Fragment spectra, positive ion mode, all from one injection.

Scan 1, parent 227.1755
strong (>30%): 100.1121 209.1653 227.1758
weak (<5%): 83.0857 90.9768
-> The ion is C12H23N2O2+. Eluted at 8.9 min.
Peak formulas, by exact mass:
- m/z 83.0857 C6H11+
- m/z 100.1121 C6H14N+
- m/z 209.1653 C12H21N2O+ loss of H2O
- m/z 227.1758 precursor

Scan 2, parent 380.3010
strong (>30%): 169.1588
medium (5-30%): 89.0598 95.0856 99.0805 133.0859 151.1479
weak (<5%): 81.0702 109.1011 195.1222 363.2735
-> Ion C19H42NO6+, likely [M+NH4]+ of C19H38O6; structure open. Likely class: Organooxygen compounds. Eluted at 8.9 min.
Peak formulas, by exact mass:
- m/z 89.0598 C4H9O2+
- m/z 95.0856 C7H11+
- m/z 99.0805 C6H11O+
- m/z 109.1011 C8H13+
- m/z 133.0859 C6H13O3+
- m/z 151.1479 C11H19+
- m/z 169.1588 C11H21O+
- m/z 363.2735 C19H39O6+ loss of NH3

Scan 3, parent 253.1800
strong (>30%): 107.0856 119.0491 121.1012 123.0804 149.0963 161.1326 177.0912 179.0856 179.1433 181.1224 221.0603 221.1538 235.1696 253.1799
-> The ion is C15H25O3+. Eluted at 8.5 min.
Peak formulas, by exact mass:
- m/z 107.0856 C8H11+
- m/z 119.0491 C8H7O+
- m/z 121.1012 C9H13+
- m/z 123.0804 C8H11O+
- m/z 149.0963 C10H13O+
- m/z 161.1326 C12H17+ loss of C3H8O3
- m/z 179.1433 C12H19O+ loss of C3H6O2
- m/z 181.1224 C11H17O2+ loss of C4H8O
- m/z 221.1538 C14H21O2+ loss of CH4O
- m/z 235.1696 C15H23O2+ loss of H2O
- m/z 253.1799 precursor

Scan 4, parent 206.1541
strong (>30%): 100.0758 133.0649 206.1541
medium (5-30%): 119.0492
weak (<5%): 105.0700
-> Ion C13H20NO+, likely [M+H]+ of C13H19NO; structure open. Likely class: Benzene and substituted derivatives. Eluted at 8.6 min.
Peak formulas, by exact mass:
- m/z 100.0758 C5H10NO+
- m/z 119.0492 C8H7O+ loss of C5H13N
- m/z 133.0649 C9H9O+ loss of C4H11N
- m/z 206.1541 precursor

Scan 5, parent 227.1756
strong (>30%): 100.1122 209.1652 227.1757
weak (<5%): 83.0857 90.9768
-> The ion is C12H23N2O2+. Eluted at 8.8 min.
Peak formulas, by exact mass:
- m/z 83.0857 C6H11+
- m/z 100.1122 C6H14N+
- m/z 209.1652 C12H21N2O+ loss of H2O
- m/z 227.1757 precursor

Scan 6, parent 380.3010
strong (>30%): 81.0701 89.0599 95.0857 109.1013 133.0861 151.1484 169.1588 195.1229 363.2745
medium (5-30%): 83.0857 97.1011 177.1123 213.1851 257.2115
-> Ion C19H42NO6+, likely [M+NH4]+ of C19H38O6; structure open. Eluted at 8.4 min.
Peak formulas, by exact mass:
- m/z 81.0701 C6H9+
- m/z 83.0857 C6H11+
- m/z 89.0599 C4H9O2+
- m/z 95.0857 C7H11+
- m/z 97.1011 C7H13+
- m/z 109.1013 C8H13+
- m/z 133.0861 C6H13O3+
- m/z 151.1484 C11H19+
- m/z 169.1588 C11H21O+
- m/z 177.1123 C8H17O4+
- m/z 195.1229 C8H19O5+
- m/z 363.2745 C19H39O6+ loss of NH3

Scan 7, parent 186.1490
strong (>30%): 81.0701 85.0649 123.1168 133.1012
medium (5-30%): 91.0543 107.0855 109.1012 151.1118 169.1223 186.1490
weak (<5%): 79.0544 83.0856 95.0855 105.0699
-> The ion is C10H20NO2+. Eluted at 9.0 min.
Peak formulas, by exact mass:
- m/z 79.0544 C6H7+
- m/z 81.0701 C6H9+
- m/z 83.0856 C6H11+
- m/z 85.0649 C5H9O+
- m/z 91.0543 C7H7+ loss of C3H13NO2
- m/z 105.0699 C8H9+ loss of C2H11NO2
- m/z 107.0855 C8H11+ loss of C2H9NO2
- m/z 109.1012 C8H13+ loss of C2H7NO2
- m/z 123.1168 C9H15+ loss of CH5NO2
- m/z 133.1012 C10H13+ loss of 2 H2O + NH3
- m/z 151.1118 C10H15O+ loss of H2O + NH3
- m/z 169.1223 C10H17O2+ loss of NH3
- m/z 186.1490 precursor

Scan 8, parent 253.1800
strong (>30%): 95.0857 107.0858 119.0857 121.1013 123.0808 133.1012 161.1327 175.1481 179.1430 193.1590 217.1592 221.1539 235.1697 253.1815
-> The ion is C15H25O3+. Eluted at 8.9 min.
Peak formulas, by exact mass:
- m/z 95.0857 C7H11+
- m/z 107.0858 C8H11+
- m/z 119.0857 C9H11+
- m/z 121.1013 C9H13+
- m/z 123.0808 C8H11O+
- m/z 133.1012 C10H13+
- m/z 161.1327 C12H17+ loss of C3H8O3
- m/z 175.1481 C13H19+ loss of C2H6O3
- m/z 179.1430 C12H19O+ loss of C3H6O2
- m/z 193.1590 C13H21O+ loss of C2H4O2
- m/z 217.1592 C15H21O+ loss of 2 H2O
- m/z 221.1539 C14H21O2+ loss of CH4O
- m/z 235.1697 C15H23O2+ loss of H2O
- m/z 253.1815 precursor

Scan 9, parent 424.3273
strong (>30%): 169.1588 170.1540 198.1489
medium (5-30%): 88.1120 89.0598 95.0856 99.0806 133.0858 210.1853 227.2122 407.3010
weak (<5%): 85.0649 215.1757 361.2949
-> The ion is C21H46NO7+. Likely class: Organooxygen compounds. Eluted at 9.0 min.
Peak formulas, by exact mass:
- m/z 85.0649 C5H9O+
- m/z 89.0598 C4H9O2+
- m/z 95.0856 C7H11+
- m/z 99.0806 C6H11O+
- m/z 133.0858 C6H13O3+
- m/z 169.1588 C11H21O+
- m/z 170.1540 C10H20NO+
- m/z 198.1489 C11H20NO2+
- m/z 210.1853 C13H24NO+
- m/z 361.2949 C20H41O5+ loss of CH5NO2
- m/z 407.3010 C21H43O7+ loss of NH3

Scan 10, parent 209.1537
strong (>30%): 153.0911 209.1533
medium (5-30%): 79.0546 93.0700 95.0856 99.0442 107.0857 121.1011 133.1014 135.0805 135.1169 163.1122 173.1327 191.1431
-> The ion is C13H21O2+. Eluted at 8.7 min.
Peak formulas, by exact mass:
- m/z 79.0546 C6H7+
- m/z 93.0700 C7H9+
- m/z 95.0856 C7H11+
- m/z 99.0442 C5H7O2+
- m/z 107.0857 C8H11+
- m/z 121.1011 C9H13+ loss of C4H8O2
- m/z 133.1014 C10H13+ loss of C3H8O2
- m/z 135.0805 C9H11O+ loss of C4H10O
- m/z 135.1169 C10H15+ loss of C3H6O2
- m/z 153.0911 C9H13O2+ loss of C4H8
- m/z 163.1122 C11H15O+ loss of C2H6O
- m/z 173.1327 C13H17+ loss of 2 H2O
- m/z 191.1431 C13H19O+ loss of H2O
- m/z 209.1533 precursor

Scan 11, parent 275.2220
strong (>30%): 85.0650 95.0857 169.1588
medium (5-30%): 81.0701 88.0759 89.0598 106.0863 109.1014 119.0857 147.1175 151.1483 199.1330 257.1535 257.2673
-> Ion C15H31O4+, likely [M+H]+ of C15H30O4; structure open. Eluted at 8.6 min.
Peak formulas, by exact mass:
- m/z 81.0701 C6H9+
- m/z 85.0650 C5H9O+
- m/z 95.0857 C7H11+
- m/z 109.1014 C8H13+
- m/z 119.0857 C9H11+
- m/z 147.1175 C11H15+
- m/z 151.1483 C11H19+
- m/z 169.1588 C11H21O+

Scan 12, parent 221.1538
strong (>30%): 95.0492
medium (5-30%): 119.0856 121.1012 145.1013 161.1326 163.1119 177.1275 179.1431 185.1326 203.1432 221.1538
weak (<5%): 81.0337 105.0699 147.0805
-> The ion is C14H21O2+. Eluted at 9.0 min.
Peak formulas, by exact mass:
- m/z 81.0337 C5H5O+
- m/z 95.0492 C6H7O+
- m/z 105.0699 C8H9+
- m/z 119.0856 C9H11+
- m/z 121.1012 C9H13+
- m/z 145.1013 C11H13+ loss of C3H8O2
- m/z 147.0805 C10H11O+ loss of C4H10O
- m/z 161.1326 C12H17+ loss of C2H4O2
- m/z 163.1119 C11H15O+ loss of C3H6O
- m/z 177.1275 C12H17O+ loss of C2H4O
- m/z 179.1431 C12H19O+ loss of C2H2O
- m/z 185.1326 C14H17+ loss of 2 H2O
- m/z 203.1432 C14H19O+ loss of H2O
- m/z 221.1538 precursor

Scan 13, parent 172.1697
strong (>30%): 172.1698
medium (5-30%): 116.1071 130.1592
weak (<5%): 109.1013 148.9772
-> Ion C10H22NO+, likely [M+H]+ of C10H21NO; structure open. Likely class: Carboxylic acids and derivatives. Eluted at 8.5 min.
Peak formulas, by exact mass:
- m/z 109.1013 C8H13+ loss of C2H9NO
- m/z 116.1071 C6H14NO+ loss of C4H8
- m/z 130.1592 C8H20N+ loss of C2H2O
- m/z 172.1698 precursor
Candidates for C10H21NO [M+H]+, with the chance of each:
- N,N-Dibutylacetamide, CCCCN(CCCC)C(C)=O 0.17
- something else 0.83

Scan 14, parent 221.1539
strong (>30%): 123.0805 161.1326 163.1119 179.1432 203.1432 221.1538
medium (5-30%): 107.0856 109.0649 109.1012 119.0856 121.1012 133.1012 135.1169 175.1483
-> The ion is C14H21O2+. Eluted at 8.9 min.
Peak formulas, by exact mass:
- m/z 107.0856 C8H11+
- m/z 109.0649 C7H9O+
- m/z 109.1012 C8H13+
- m/z 119.0856 C9H11+
- m/z 121.1012 C9H13+
- m/z 123.0805 C8H11O+ loss of C6H10O
- m/z 133.1012 C10H13+ loss of C4H8O2
- m/z 135.1169 C10H15+ loss of C4H6O2
- m/z 161.1326 C12H17+ loss of C2H4O2
- m/z 163.1119 C11H15O+ loss of C3H6O
- m/z 175.1483 C13H19+ loss of CH2O2
- m/z 179.1432 C12H19O+ loss of C2H2O
- m/z 203.1432 C14H19O+ loss of H2O
- m/z 221.1538 precursor

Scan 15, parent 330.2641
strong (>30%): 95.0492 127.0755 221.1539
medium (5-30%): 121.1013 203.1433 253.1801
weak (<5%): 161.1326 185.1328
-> Ion C18H36NO4+, likely [M+NH4]+ of C18H32O4; structure open. Eluted at 9.0 min.
Peak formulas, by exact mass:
- m/z 95.0492 C6H7O+
- m/z 121.1013 C9H13+
- m/z 127.0755 C7H11O2+
- m/z 253.1801 C15H25O3+ loss of C3H11NO

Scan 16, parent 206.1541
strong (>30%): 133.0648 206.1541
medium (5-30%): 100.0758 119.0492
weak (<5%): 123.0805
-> Ion C13H20NO+, likely [M+H]+ of C13H19NO; structure open. Likely class: Benzene and substituted derivatives. Eluted at 9.0 min.
Peak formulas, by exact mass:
- m/z 100.0758 C5H10NO+
- m/z 119.0492 C8H7O+ loss of C5H13N
- m/z 133.0648 C9H9O+ loss of C4H11N
- m/z 206.1541 precursor

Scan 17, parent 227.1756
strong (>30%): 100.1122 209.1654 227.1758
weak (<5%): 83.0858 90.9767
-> The ion is C12H23N2O2+. Eluted at 8.5 min.
Peak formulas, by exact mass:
- m/z 83.0858 C6H11+
- m/z 100.1122 C6H14N+
- m/z 209.1654 C12H21N2O+ loss of H2O
- m/z 227.1758 precursor

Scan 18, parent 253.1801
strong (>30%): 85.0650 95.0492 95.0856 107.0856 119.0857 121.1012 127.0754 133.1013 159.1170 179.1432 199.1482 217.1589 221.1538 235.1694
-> The ion is C15H25O3+. Eluted at 9.0 min.
Peak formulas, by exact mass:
- m/z 85.0650 C5H9O+
- m/z 95.0492 C6H7O+
- m/z 95.0856 C7H11+
- m/z 107.0856 C8H11+
- m/z 119.0857 C9H11+
- m/z 121.1012 C9H13+
- m/z 127.0754 C7H11O2+
- m/z 133.1013 C10H13+
- m/z 159.1170 C12H15+ loss of C3H10O3
- m/z 179.1432 C12H19O+ loss of C3H6O2
- m/z 199.1482 C15H19+ loss of 3 H2O
- m/z 217.1589 C15H21O+ loss of 2 H2O
- m/z 221.1538 C14H21O2+ loss of CH4O
- m/z 235.1694 C15H23O2+ loss of H2O

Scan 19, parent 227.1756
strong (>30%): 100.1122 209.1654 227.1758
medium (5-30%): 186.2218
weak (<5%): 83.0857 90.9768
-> The ion is C12H23N2O2+. Eluted at 8.6 min.
Peak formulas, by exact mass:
- m/z 100.1122 C6H14N+
- m/z 209.1654 C12H21N2O+ loss of H2O
- m/z 227.1758 precursor

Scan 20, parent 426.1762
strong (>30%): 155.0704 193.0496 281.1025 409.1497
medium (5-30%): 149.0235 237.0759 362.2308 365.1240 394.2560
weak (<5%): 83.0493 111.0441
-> Ion C20H28NO9+, likely [M+NH4]+ of C20H24O9; structure open. Likely class: Carboxylic acids and derivatives. Eluted at 8.9 min.
Peak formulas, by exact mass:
- m/z 149.0235 C8H5O3+
- m/z 155.0704 C8H11O3+
- m/z 193.0496 C10H9O4+
- m/z 237.0759 C12H13O5+
- m/z 281.1025 C14H17O6+
- m/z 365.1240 C18H21O8+ loss of C2H7NO
- m/z 409.1497 C20H25O9+ loss of NH3
Candidates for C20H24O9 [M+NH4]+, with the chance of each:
- O=C1CCCCC(=O)OCCOC(=O)c2cccc(c2)C(=O)OCCOCCO1 0.10
- O=C1CCCCC(=O)OCCOC(=O)c2ccccc2C(=O)OCCOCCO1 0.05
- something else 0.85

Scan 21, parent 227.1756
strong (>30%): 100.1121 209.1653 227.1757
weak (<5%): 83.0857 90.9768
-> The ion is C12H23N2O2+. Eluted at 8.7 min.
Peak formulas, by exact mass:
- m/z 83.0857 C6H11+
- m/z 100.1121 C6H14N+
- m/z 209.1653 C12H21N2O+ loss of H2O
- m/z 227.1757 precursor

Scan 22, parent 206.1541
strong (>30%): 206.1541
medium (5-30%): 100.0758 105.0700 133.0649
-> Ion C13H20NO+, likely [M+H]+ of C13H19NO; structure open. Eluted at 8.4 min.
Peak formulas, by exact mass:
- m/z 100.0758 C5H10NO+
- m/z 105.0700 C8H9+
- m/z 133.0649 C9H9O+ loss of C4H11N
- m/z 206.1541 precursor

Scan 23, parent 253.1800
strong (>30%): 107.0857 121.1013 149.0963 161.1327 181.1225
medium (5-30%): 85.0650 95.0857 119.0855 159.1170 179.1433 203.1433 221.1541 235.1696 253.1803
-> Ion C15H25O3+, likely [M+H]+ of C15H24O3; structure open. Eluted at 8.4 min.
Peak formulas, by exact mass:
- m/z 85.0650 C5H9O+
- m/z 95.0857 C7H11+
- m/z 107.0857 C8H11+
- m/z 119.0855 C9H11+
- m/z 121.1013 C9H13+
- m/z 149.0963 C10H13O+
- m/z 159.1170 C12H15+ loss of C3H10O3
- m/z 161.1327 C12H17+ loss of C3H8O3
- m/z 179.1433 C12H19O+ loss of C3H6O2
- m/z 181.1225 C11H17O2+ loss of C4H8O
- m/z 203.1433 C14H19O+ loss of CH6O2
- m/z 221.1541 C14H21O2+ loss of CH4O
- m/z 235.1696 C15H23O2+ loss of H2O
- m/z 253.1803 precursor

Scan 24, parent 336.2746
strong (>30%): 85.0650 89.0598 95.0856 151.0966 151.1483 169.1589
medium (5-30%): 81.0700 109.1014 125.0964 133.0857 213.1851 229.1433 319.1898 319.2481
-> Ion C17H38NO5+, likely [M+NH4]+ of C17H34O5; structure open. Eluted at 8.7 min.
Peak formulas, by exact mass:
- m/z 81.0700 C6H9+
- m/z 85.0650 C5H9O+
- m/z 95.0856 C7H11+
- m/z 109.1014 C8H13+
- m/z 125.0964 C8H13O+
- m/z 151.0966 C6H15O4+
- m/z 151.1483 C11H19+
- m/z 169.1589 C11H21O+
- m/z 319.2481 C17H35O5+ loss of NH3

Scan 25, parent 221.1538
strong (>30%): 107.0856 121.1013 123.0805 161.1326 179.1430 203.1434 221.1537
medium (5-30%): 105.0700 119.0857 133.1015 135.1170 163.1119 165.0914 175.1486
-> The ion is C14H21O2+. May be an in-source fragment. Eluted at 8.5 min.
Peak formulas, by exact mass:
- m/z 105.0700 C8H9+
- m/z 107.0856 C8H11+
- m/z 119.0857 C9H11+
- m/z 121.1013 C9H13+
- m/z 123.0805 C8H11O+ loss of C6H10O
- m/z 133.1015 C10H13+ loss of C4H8O2
- m/z 135.1170 C10H15+ loss of C4H6O2
- m/z 161.1326 C12H17+ loss of C2H4O2
- m/z 163.1119 C11H15O+ loss of C3H6O
- m/z 165.0914 C10H13O2+ loss of C4H8
- m/z 175.1486 C13H19+ loss of CH2O2
- m/z 179.1430 C12H19O+ loss of C2H2O
- m/z 203.1434 C14H19O+ loss of H2O
- m/z 221.1537 precursor

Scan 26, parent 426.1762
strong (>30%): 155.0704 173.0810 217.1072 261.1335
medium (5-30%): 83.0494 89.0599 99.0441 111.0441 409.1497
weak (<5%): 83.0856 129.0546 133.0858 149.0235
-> Ion C20H28NO9+, likely [M+NH4]+ of C20H24O9; structure open. Likely class: Carboxylic acids and derivatives. Eluted at 8.5 min.
Peak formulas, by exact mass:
- m/z 83.0494 C5H7O+
- m/z 89.0599 C4H9O2+
- m/z 99.0441 C5H7O2+
- m/z 111.0441 C6H7O2+
- m/z 129.0546 C6H9O3+
- m/z 155.0704 C8H11O3+
- m/z 173.0810 C8H13O4+
- m/z 217.1072 C10H17O5+
- m/z 261.1335 C12H21O6+
- m/z 409.1497 C20H25O9+ loss of NH3
Candidates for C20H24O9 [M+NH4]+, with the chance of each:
- O=C1CCCCC(=O)OCCOC(=O)c2ccccc2C(=O)OCCOCCO1 0.42
- O=C1CCCCC(=O)OCCOC(=O)c2cccc(c2)C(=O)OCCOCCO1 0.12
- something else 0.46

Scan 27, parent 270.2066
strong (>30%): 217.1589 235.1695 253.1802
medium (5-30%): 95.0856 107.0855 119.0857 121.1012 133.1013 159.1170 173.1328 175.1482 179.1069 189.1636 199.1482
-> Ion C15H28NO3+, likely [M+NH4]+ of C15H24O3; structure open. Eluted at 8.9 min.
Peak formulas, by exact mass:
- m/z 95.0856 C7H11+
- m/z 107.0855 C8H11+
- m/z 119.0857 C9H11+
- m/z 121.1012 C9H13+
- m/z 133.1013 C10H13+
- m/z 159.1170 C12H15+
- m/z 173.1328 C13H17+ loss of C2H11NO3
- m/z 175.1482 C13H19+ loss of C2H9NO3
- m/z 189.1636 C14H21+ loss of CH7NO3
- m/z 199.1482 C15H19+ loss of H9NO3
- m/z 217.1589 C15H21O+ loss of 2 H2O + NH3
- m/z 235.1695 C15H23O2+ loss of H2O + NH3
- m/z 253.1802 C15H25O3+ loss of NH3

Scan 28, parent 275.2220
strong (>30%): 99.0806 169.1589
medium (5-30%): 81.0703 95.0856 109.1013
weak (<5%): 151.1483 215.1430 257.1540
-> Ion C15H31O4+, likely [M+H]+ of C15H30O4; structure open. Eluted at 8.8 min.
Peak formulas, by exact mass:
- m/z 81.0703 C6H9+
- m/z 95.0856 C7H11+
- m/z 99.0806 C6H11O+
- m/z 109.1013 C8H13+
- m/z 169.1589 C11H21O+

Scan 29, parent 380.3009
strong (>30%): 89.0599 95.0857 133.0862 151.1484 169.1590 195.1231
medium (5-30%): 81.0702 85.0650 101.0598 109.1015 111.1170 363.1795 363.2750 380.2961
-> Ion C19H42NO6+, likely [M+NH4]+ of C19H38O6; structure open. Eluted at 8.7 min.
Peak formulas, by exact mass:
- m/z 81.0702 C6H9+
- m/z 85.0650 C5H9O+
- m/z 89.0599 C4H9O2+
- m/z 95.0857 C7H11+
- m/z 101.0598 C5H9O2+
- m/z 109.1015 C8H13+
- m/z 111.1170 C8H15+
- m/z 133.0862 C6H13O3+
- m/z 151.1484 C11H19+
- m/z 169.1590 C11H21O+
- m/z 195.1231 C8H19O5+
- m/z 363.2750 C19H39O6+ loss of NH3

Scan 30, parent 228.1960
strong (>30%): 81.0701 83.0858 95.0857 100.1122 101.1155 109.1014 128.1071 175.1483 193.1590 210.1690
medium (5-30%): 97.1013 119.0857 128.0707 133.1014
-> The ion is C13H26NO2+. Eluted at 8.5 min.
Peak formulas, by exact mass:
- m/z 81.0701 C6H9+
- m/z 83.0858 C6H11+
- m/z 95.0857 C7H11+
- m/z 97.1013 C7H13+
- m/z 100.1122 C6H14N+
- m/z 109.1014 C8H13+
- m/z 119.0857 C9H11+
- m/z 128.0707 C6H10NO2+
- m/z 128.1071 C7H14NO+
- m/z 133.1014 C10H13+ loss of C3H13NO2
- m/z 175.1483 C13H19+ loss of 2 H2O + NH3
- m/z 193.1590 C13H21O+ loss of H2O + NH3

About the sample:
Source given for the study: environmental samples
Acquired on: Q Exactive
Sample: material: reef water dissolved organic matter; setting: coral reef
Study: Moorea2021 Diel PearlJam Recharge
Tags: Coral reefs, DOM
